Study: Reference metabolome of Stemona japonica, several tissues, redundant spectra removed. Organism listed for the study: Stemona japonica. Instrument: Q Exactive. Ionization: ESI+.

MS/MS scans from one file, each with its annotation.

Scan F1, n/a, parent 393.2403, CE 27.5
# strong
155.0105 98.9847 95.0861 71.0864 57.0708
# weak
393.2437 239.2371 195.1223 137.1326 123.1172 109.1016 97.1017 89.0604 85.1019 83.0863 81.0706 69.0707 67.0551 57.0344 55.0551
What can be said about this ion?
The ion is C19H38O6P+. Likely class: Glycerophospholipids.
Assigned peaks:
55.0551 C4H7+
57.0344 C3H5O+
57.0708 C4H9+
67.0551 C5H7+
69.0707 C5H9+
71.0864 C5H11+
81.0706 C6H9+
83.0863 C6H11+
85.1019 C6H13+
95.0861 C7H11+
97.1017 C7H13+
98.9847 H4O4P+
109.1016 C8H13+
123.1172 C9H15+
155.0105 C3H8O5P+
239.2371 C16H31O+
393.2437 precursor
Structure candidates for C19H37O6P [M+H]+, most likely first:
30% CPA(16:0/0:0), CCCCCCCCCCCCCCCC(=O)OCC1COP(=O)(O)O1
70% not listed

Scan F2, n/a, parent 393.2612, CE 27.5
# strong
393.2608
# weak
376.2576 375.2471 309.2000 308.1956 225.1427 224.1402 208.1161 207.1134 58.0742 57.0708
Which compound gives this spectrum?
No annotation.

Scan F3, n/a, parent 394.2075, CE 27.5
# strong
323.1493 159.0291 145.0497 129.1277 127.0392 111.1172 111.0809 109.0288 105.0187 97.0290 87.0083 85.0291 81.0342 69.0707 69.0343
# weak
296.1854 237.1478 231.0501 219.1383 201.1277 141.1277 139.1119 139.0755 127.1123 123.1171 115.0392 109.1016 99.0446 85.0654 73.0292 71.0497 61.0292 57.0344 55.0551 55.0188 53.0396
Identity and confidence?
C17H32NO9+; most likely C17H28O9 as [M+NH4]+. No structure assigned.
Assigned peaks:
55.0188 C3H3O+
55.0551 C4H7+
57.0344 C3H5O+
61.0292 C2H5O2+
69.0343 C4H5O+
69.0707 C5H9+
71.0497 C4H7O+
73.0292 C3H5O2+
81.0342 C5H5O+
85.0291 C4H5O2+
85.0654 C5H9O+
87.0083 C3H3O3+
97.0290 C5H5O2+
99.0446 C5H7O2+
105.0187 C3H5O4+
109.0288 C6H5O2+
109.1016 C8H13+
111.0809 C7H11O+
111.1172 C8H15+
115.0392 C5H7O3+
123.1171 C9H15+
127.0392 C6H7O3+
127.1123 C8H15O+
129.1277 C8H17O+
139.0755 C8H11O2+
139.1119 C9H15O+
141.1277 C9H17O+
145.0497 C6H9O4+
159.0291 C6H7O5+
201.1277 C14H17O+
219.1383 C14H19O2+
237.1478 C14H21O3+
296.1854 C16H26NO4+ loss of CH6O5
323.1493 C17H23O6+ loss of H9NO3
Structure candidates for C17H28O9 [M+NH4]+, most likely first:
14% C=CCCCCCCOC1OC(COC(=O)CC(=O)O)C(O)C(O)C1O (in silico)
86% not listed

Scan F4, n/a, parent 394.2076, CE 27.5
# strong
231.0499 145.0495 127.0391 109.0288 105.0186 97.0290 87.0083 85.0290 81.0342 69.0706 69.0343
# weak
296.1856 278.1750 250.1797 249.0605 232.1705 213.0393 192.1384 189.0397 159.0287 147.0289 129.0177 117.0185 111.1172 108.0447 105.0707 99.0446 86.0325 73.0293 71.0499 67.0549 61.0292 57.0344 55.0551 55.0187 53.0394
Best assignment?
C17H32NO9+; most likely C17H28O9 as [M+NH4]+. No structure assigned.
Assigned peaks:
53.0394 C4H5+
55.0187 C3H3O+
55.0551 C4H7+
57.0344 C3H5O+
61.0292 C2H5O2+
69.0343 C4H5O+
69.0706 C5H9+
71.0499 C4H7O+
73.0293 C3H5O2+
81.0342 C5H5O+
85.0290 C4H5O2+
87.0083 C3H3O3+
97.0290 C5H5O2+
99.0446 C5H7O2+
105.0186 C3H5O4+
109.0288 C6H5O2+
111.1172 C8H15+
117.0185 C4H5O4+
127.0391 C6H7O3+
145.0495 C6H9O4+
159.0287 C6H7O5+
249.0605 C9H13O8+
278.1750 C16H24NO3+
296.1856 C16H26NO4+ loss of CH6O5
Structure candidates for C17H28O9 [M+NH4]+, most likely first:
14% C=CCCCCCCOC1OC(COC(=O)CC(=O)O)C(O)C(O)C1O (in silico)
86% not listed

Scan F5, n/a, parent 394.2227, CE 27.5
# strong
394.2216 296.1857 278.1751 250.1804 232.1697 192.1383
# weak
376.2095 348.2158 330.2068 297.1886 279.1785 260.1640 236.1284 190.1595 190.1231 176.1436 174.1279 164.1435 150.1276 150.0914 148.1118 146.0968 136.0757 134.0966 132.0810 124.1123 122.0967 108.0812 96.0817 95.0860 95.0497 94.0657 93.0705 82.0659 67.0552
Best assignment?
C21H32NO6+; most likely C21H31NO6 as [M+H]+. No structure assigned.
Assigned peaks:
94.0657 C6H8N+
95.0497 C6H7O+
108.0812 C7H10N+
122.0967 C8H12N+
124.1123 C8H14N+
134.0966 C9H12N+
148.1118 C10H14N+
150.0914 C9H12NO+
164.1435 C11H18N+
174.1279 C12H16N+
190.1231 C12H16NO+
192.1383 C12H18NO+
232.1697 C15H22NO+
236.1284 C13H18NO3+
250.1804 C15H24NO2+
278.1751 C16H24NO3+
296.1857 C16H26NO4+ loss of C5H6O2
394.2216 precursor
